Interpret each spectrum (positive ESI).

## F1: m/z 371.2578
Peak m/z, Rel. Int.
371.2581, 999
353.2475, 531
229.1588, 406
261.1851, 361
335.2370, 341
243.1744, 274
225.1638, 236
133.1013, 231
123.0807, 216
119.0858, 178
The ion is C24H35O3+. Likely class: Steroids and steroid derivatives. Eluted at 5.0 min.
Fragment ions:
119.0858: C9H11+
123.0807: C8H11O+
133.1013: C10H13+
225.1638: C17H21+ loss of C7H14O3
229.1588: C16H21O+ loss of C8H14O2
243.1744: C17H23O+ loss of C7H12O2
261.1851: C17H25O2+ loss of C7H10O
335.2370: C24H31O+ loss of 2 H2O
353.2475: C24H33O2+ loss of H2O
371.2581: C24H35O3+ (precursor)

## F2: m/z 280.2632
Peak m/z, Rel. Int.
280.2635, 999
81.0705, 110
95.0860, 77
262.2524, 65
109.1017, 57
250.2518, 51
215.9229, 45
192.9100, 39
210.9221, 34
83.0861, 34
The ion is C18H34NO+. Eluted at 5.1 min.
Fragment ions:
81.0705: C6H9+ loss of C12H25NO
83.0861: C6H11+ loss of C12H23NO
95.0860: C7H11+ loss of C11H23NO
109.1017: C8H13+ loss of C10H21NO
262.2524: C18H32N+ loss of H2O
280.2635: C18H34NO+ (precursor)

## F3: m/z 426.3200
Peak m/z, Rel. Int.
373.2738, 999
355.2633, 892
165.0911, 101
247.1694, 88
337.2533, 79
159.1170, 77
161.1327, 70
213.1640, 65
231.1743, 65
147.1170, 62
cholic acid, C24H40O5, [M+NH4]+, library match (level 2). SMILES CC(CCC(=O)O)C1CCC2C3C(O)CC4CC(O)CCC4(C)C3CC(O)C12C Regioisomers cannot be ruled out by MS2. Eluted at 5.1 min.
Fragment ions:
147.1170: C11H15+
159.1170: C12H15+
161.1327: C12H17+
213.1640: C16H21+
337.2533: C24H33O+ loss of H11NO4
355.2633: C24H35O2+ loss of H9NO3
373.2738: C24H37O3+ loss of 2 H2O + NH3

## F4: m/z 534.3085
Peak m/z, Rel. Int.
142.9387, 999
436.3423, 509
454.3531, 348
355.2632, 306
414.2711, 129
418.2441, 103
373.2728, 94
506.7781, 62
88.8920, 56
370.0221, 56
Not annotated. Eluted at 5.2 min.

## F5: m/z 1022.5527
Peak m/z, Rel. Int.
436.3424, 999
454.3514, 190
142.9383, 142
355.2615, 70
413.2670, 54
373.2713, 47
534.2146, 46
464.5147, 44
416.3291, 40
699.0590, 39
No confident match or formula. Eluted at 5.2 min.

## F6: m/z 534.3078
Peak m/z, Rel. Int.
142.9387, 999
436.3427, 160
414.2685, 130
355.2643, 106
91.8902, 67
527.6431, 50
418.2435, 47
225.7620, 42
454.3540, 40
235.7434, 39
Unassigned. Eluted at 5.2 min.

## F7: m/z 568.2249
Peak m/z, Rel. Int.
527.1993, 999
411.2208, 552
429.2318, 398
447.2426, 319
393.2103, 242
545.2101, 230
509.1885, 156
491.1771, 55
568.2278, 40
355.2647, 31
Unknown. Eluted at 5.3 min.

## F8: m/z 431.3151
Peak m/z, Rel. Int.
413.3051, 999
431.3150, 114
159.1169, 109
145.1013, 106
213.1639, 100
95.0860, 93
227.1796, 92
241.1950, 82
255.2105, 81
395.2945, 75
The ion is C27H43O4+. Likely class: Steroids and steroid derivatives. Eluted at 5.4 min.
Fragment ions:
95.0860: C7H11+
145.1013: C11H13+
159.1169: C12H15+
213.1639: C16H21+
227.1796: C17H23+
241.1950: C18H25+ loss of C9H18O4
255.2105: C19H27+ loss of C8H16O4
395.2945: C27H39O2+ loss of 2 H2O
413.3051: C27H41O3+ loss of H2O
431.3150: C27H43O4+ (precursor)

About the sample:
Organism or sample type: Mus musculus
Acquired on: Q Exactive
Treatment: iron-deficient diet
Material: feces
Extract: methanol-water (4:1)
Health: healthy
Time: day 68
Method: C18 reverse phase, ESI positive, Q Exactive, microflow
Project: 09182020 Mouse diet study microflow
Accession: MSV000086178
